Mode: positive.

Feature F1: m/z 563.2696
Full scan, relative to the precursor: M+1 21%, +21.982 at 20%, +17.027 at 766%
Weak, ≤ 8 %:
238.079	281.102 [C14H17O6+]
Medium, 8–33 %:
89.060 [C4H9O2+]	133.086 [C6H13O3+]	149.023 [C8H5O3+]	193.049 [C10H9O4+]
Strong, > 33 %:
237.076 [C12H13O5+]
Result: Ion C26H43O13+, likely [M+H]+ of C26H42O13; structure open. Likely class: Benzene and substituted derivatives. Confidence 0.96. Elutes at 555 s. Energy setting: 30.
Ranked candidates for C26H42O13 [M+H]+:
- O=C(OCCOCCOCCOCCO)c1ccc(C(=O)OCCOCCOCCOCCOCCO)cc1 (in silico) 0.09
- O=C(OCCOCCOCCOCCO)c1ccccc1C(=O)OCCOCCOCCOCCOCCO (in silico) 0.05
- not listed 0.86

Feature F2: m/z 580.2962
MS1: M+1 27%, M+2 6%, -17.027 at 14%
Weak, ≤ 8 %:
87.044 [C4H7O2+]	177.112 [C8H17O4+]	238.079	281.102 [C14H17O6+]	545.257 [C26H41O12+ (H2O + NH3 lost)]
Medium, 8–33 %:
89.060 [C4H9O2+]	133.086 [C6H13O3+]	149.023 [C8H5O3+]	563.270 [C26H43O13+ (NH3 lost)]	580.295 [C26H46NO13+ precursor]
Strong, > 33 %:
193.049 [C10H9O4+]	237.076 [C12H13O5+]
Result: Ion C26H46NO13+, likely [M+NH4]+ of C26H42O13; structure open. Likely class: Benzene and substituted derivatives. Confidence 0.99. Elutes at 550 s. Energy setting: 30.

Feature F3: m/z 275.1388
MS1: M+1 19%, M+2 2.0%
Weak, ≤ 8 %:
71.050 [C4H7O+]	132.081 [C9H10N+]	144.081 [C10H10N+]	170.060 [C11H8NO+]	187.087 [C11H11N2O+ (C4H8O2 lost)]	189.074
Medium, 8–33 %:
68.019	130.065 [C9H8N+]	146.060 [C9H8NO+]	229.134 [C14H17N2O+ (CH2O2 lost)]
Strong, > 33 %:
159.092 [C10H11N2+]	188.071 [C11H10NO2+ (C4H9NO lost)]	205.097 [C11H13N2O2+ (C4H6O lost)]
Result: Ion C15H19N2O3+, likely [M+H]+ of C15H18N2O3; structure open. Likely class: Carboxylic acids and derivatives. Confidence 1.00. Elutes at 567 s. Energy setting: 30.
Ranked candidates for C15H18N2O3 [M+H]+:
- 3-(1H-indol-3-yl)-2-(2-methylpropanamido)propanoic acid, CC(C)C(=O)NC(Cc1c[nH]c2ccccc12)C(=O)O 0.07
- C4:0 N-Acyl Tryptophan, CCCC(=O)NC(Cc1c[nH]c2ccccc12)C(=O)O (in silico) 0.05
- not listed 0.88

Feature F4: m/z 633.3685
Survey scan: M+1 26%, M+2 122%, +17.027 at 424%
Weak, ≤ 8 %:
58.042	59.050 [C3H7O+]	73.065 [C4H9O+]	117.091 [C6H13O2+]	124.080	131.070 [C6H11O3+]	147.065 [C6H11O4+]	155.099	175.096 [C8H15O4+]	243.152
Medium, 8–33 %:
73.029 [C3H5O2+]	80.055	102.067	177.112 [C8H17O4+]	199.125	221.139 [C10H21O5+]
Strong, > 33 %:
87.044 [C4H7O2+]	89.060 [C4H9O2+]	103.039 [C4H7O3+]	133.086 [C6H13O3+]
Result: Ion C28H57O15+, likely [M+H]+ of C28H56O15; structure open. Confidence 0.96. Elutes at 563 s. Energy setting: 30.
Ranked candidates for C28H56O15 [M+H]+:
- COC(=O)CCOCCOCCOCCOCCOCCOCCOCCOCCOCCOCCOCCOCCO 0.20
- not listed 0.80

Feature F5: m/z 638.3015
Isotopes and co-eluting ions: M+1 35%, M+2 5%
Weak, ≤ 8 %:
89.060 [C4H9O2+]	133.086 [C6H13O3+]	238.079	325.128 [C16H21O7+]	369.156 [C18H25O8+]	603.266 [C28H43O14+ (H2O + NH3 lost)]	621.272
Medium, 8–33 %:
103.039 [C4H7O3+]	149.023 [C8H5O3+]	281.102 [C14H17O6+]	638.301 [C28H48NO15+ precursor]
Strong, > 33 %:
193.049 [C10H9O4+]	237.076 [C12H13O5+]
Result: Ion C28H48NO15+, likely [M+NH4]+ of C28H44O15; structure open. Likely class: Benzene and substituted derivatives. Confidence 0.96. Elutes at 573 s. Energy setting: 30.

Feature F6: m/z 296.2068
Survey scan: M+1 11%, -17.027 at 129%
Weak, ≤ 8 %:
57.034 [C3H5O+]	125.083
Medium, 8–33 %:
68.071	117.091 [C6H13O2+]	124.075	175.133 [C9H19O3+]	251.185 [C12H27O5+ (CH3NO lost)]	279.180 [C13H27O6+ (NH3 lost)]
Strong, > 33 %:
59.050 [C3H7O+]	87.044 [C4H7O2+]
Result: Ion C13H30NO6+, likely [M+NH4]+ of C13H26O6; structure open. Confidence 0.79. Elutes at 563 s. Energy setting: 30.
Ranked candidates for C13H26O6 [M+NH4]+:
- CC(COC(C)COC(C)COC(C)CO)OC=O (in silico) 0.07
- O=COCCCOCCCOCCCOCCCO (in silico) 0.05
- CC(O)COC(C)COC(C)COC(C)COC=O (in silico) 0.05
- not listed 0.83

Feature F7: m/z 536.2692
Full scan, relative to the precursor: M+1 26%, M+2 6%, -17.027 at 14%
Weak, ≤ 8 %:
238.079	536.270 [C24H42NO12+ precursor]
Medium, 8–33 %:
89.060 [C4H9O2+]	133.086 [C6H13O3+]	149.023 [C8H5O3+]	519.243 [C24H39O12+ (NH3 lost)]
Strong, > 33 %:
193.049 [C10H9O4+]	237.076 [C12H13O5+]
Result: Ion C24H42NO12+, likely [M+NH4]+ of C24H38O12; structure open. Likely class: Benzene and substituted derivatives. Confidence 0.99. Elutes at 540 s. Energy setting: 30.
Ranked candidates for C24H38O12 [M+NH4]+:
- O=C(OCCOCCOCCOCCO)c1ccc(C(=O)OCCOCCOCCOCCO)cc1 0.49
- O=C(OCCOCCOCCOCCO)c1ccccc1C(=O)OCCOCCOCCOCCO 0.11
- not listed 0.40

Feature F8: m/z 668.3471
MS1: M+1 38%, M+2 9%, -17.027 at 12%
Weak, ≤ 8 %:
177.112 [C8H17O4+]	194.053	238.079	281.102 [C14H17O6+]	325.128 [C16H21O7+]	369.155
Medium, 8–33 %:
87.044 [C4H7O2+]	133.086 [C6H13O3+]	149.023 [C8H5O3+]	651.322 [C30H51O15+ (NH3 lost)]	668.348 [C30H54NO15+ precursor]
Strong, > 33 %:
89.060 [C4H9O2+]	193.049 [C10H9O4+]	237.076 [C12H13O5+]
Result: Ion C30H54NO15+, likely [M+NH4]+ of C30H50O15; structure open. Likely class: Benzene and substituted derivatives. Confidence 0.97. Elutes at 569 s. Energy setting: 30.

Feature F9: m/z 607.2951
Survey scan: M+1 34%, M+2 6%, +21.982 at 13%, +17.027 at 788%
Weak, ≤ 8 %:
177.112 [C8H17O4+]	238.079
Medium, 8–33 %:
89.060 [C4H9O2+]	133.086 [C6H13O3+]	149.023 [C8H5O3+]	193.049 [C10H9O4+]	281.101 [C14H17O6+]
Strong, > 33 %:
237.076 [C12H13O5+]
Result: Ion C28H47O14+, likely [M+H]+ of C28H46O14; structure open. Likely class: Benzene and substituted derivatives. Confidence 0.94. Elutes at 565 s. Energy setting: 30.
Ranked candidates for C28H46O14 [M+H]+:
- O=C(OCCOCCOCCOCCOCCO)c1ccc(C(=O)OCCOCCOCCOCCOCCO)cc1 0.30
- O=C(OCCOCCOCCOCCOCCO)c1ccccc1C(=O)OCCOCCOCCOCCOCCO (in silico) 0.03
- not listed 0.67

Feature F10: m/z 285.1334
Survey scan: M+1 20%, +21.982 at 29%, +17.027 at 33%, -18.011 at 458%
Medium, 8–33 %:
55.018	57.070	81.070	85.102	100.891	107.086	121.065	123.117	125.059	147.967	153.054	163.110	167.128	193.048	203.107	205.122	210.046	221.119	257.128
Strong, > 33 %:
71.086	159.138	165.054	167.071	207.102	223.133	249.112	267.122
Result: No confident match or formula. Elutes at 538 s. Energy setting: 30.

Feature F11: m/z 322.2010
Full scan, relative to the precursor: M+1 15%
Weak, ≤ 8 %:
304.191 [C18H26NO3+ (H2O lost)]
Medium, 8–33 %:
115.075 [C6H11O2+]	123.044 [C7H7O2+]
Strong, > 33 %:
84.081 [C5H10N+]	102.091 [C5H12NO+]	322.201 [C18H28NO4+ precursor]
Result: Ion formula C18H28NO4+; adduct and structure open. Confidence 0.99. Elutes at 555 s. Energy setting: 30.

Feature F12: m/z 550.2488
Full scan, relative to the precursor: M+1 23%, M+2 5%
Weak, ≤ 8 %:
89.060 [C4H9O2+]	238.079
Medium, 8–33 %:
103.039 [C4H7O3+]	149.023 [C8H5O3+]	515.212 [C24H35O12+ (H2O + NH3 lost)]	550.249 [C24H40NO13+ precursor]
Strong, > 33 %:
193.049 [C10H9O4+]	237.076 [C12H13O5+]
Result: Ion C24H40NO13+, likely [M+NH4]+ of C24H36O13; structure open. Likely class: Benzene and substituted derivatives. Confidence 0.97. Elutes at 548 s. Energy setting: 30.

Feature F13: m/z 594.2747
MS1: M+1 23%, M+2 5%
Weak, ≤ 8 %:
87.044 [C4H7O2+]	89.060 [C4H9O2+]	238.079	281.102 [C14H17O6+]
Medium, 8–33 %:
103.039 [C4H7O3+]	149.023 [C8H5O3+]	559.239 [C26H39O13+ (H2O + NH3 lost)]	594.270 [C26H44NO14+ precursor]
Strong, > 33 %:
193.049 [C10H9O4+]	237.076 [C12H13O5+]
Result: Ion C26H44NO14+, likely [M+NH4]+ of C26H40O14; structure open. Likely class: Benzene and substituted derivatives. Confidence 0.96. Elutes at 559 s. Energy setting: 30.

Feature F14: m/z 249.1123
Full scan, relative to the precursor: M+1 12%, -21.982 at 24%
Weak, ≤ 8 %:
154.058	203.106 [C13H15O2+ (CH2O2 lost)]	249.112 [C14H17O4+ precursor]
Medium, 8–33 %:
55.055 [C4H7+]	161.096 [C11H13O+ (C3H4O3 lost)]	165.055 [C9H9O3+ (C5H8O lost)]	189.091 [C12H13O2+ (C2H4O2 lost)]
Strong, > 33 %:
153.055 [C8H9O3+ (C6H8O lost)]	207.102 [C12H15O3+ (C2H2O lost)]
Result: Ion formula C14H17O4+; adduct and structure open. Confidence 1.00. Elutes at 538 s. Energy setting: 30.

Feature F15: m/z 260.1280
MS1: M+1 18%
Weak, ≤ 8 %:
70.066	133.065 [C9H9O+]	171.044 [C11H7O2+ (C4H11NO lost)]	190.058
Medium, 8–33 %:
72.081	98.060 [C5H8NO+]	123.044 [C7H7O2+]	138.091	147.044 [C9H7O2+]	161.059 [C10H9O2+ (C5H9NO lost)]
Strong, > 33 %:
189.054 [C11H9O3+ (C4H9N lost)]	260.128 [C15H18NO3+ precursor]
Result: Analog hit: Piperyline | O=C(C=CC=Cc1ccc2c(c1)OCO2)N1CCCC1 | [M+H]+ | delta -12.0000 | -C. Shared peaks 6, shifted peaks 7. Ion C15H18NO3+, neutral C15H17NO3. The link is tentative. Elutes at 539 s. Energy setting: 30.

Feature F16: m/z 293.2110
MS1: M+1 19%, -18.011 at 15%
Weak, ≤ 8 %:
52.916	67.068	71.049 [C4H7O+]	72.081	152.115
Medium, 8–33 %:
55.055 [C4H7+]	67.055 [C5H7+]	71.086 [C5H11+]	79.055 [C6H7+]	81.070 [C6H9+]	91.054 [C7H7+]	93.070 [C7H9+]	95.049 [C6H7O+]	99.080 [C6H11O+]	105.070 [C8H9+]	119.085 [C9H11+]	131.085 [C10H11+]	139.112 [C9H15O+]	159.117 [C12H15+]	177.127 [C12H17O+]	275.200 [C18H27O2+ (H2O lost)]	280.041
Strong, > 33 %:
95.085 [C7H11+]	101.060 [C5H9O2+]	109.101 [C8H13+]	137.095 [C9H13O+]	151.112 [C10H15O+]	293.210 [C18H29O3+ precursor]
Result: Ion formula C18H29O3+; adduct and structure open. Confidence 1.00. Elutes at 550 s. Energy setting: 30.
Ranked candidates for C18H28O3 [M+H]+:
- CCCCCc1ccc(C=CCCCCCCC(=O)O)o1 (in silico) 0.12
- not listed 0.88

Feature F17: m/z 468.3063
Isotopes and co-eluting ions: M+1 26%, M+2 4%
Weak, ≤ 8 %:
52.034	67.055 [C5H7+]	69.070 [C5H9+]	83.060 [C4H7N2+]	89.060	95.060 [C5H7N2+]	97.101 [C7H13+]	109.101 [C8H13+]	112.087 [C5H10N3+]
Medium, 8–33 %:
156.077 [C6H10N3O2+]	422.301 [C23H40N3O4+ (CH2O2 lost)]
Strong, > 33 %:
110.071 [C5H8N3+]	468.307 [C24H42N3O6+ precursor]
Result: Ion C24H42N3O6+, likely [M+H]+ of C24H41N3O6; structure open. Confidence 0.94. Elutes at 550 s. Energy setting: 30.

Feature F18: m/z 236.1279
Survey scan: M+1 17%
Weak, ≤ 8 %:
71.050 [C4H7O+]
Strong, > 33 %:
120.081 [C8H10N+ phenylalanine immonium]	166.086 [C9H12NO2+ (C4H6O lost)]
Result: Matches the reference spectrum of Phe-C4:0. Formula C13H17NO3, ion [M+H]+, structure CCCC(=O)NC(Cc1ccccc1)C(=O)O. Elutes at 566 s. Energy setting: 30.

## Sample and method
Acquired on: Thermo Scientific Q Exactive Plus
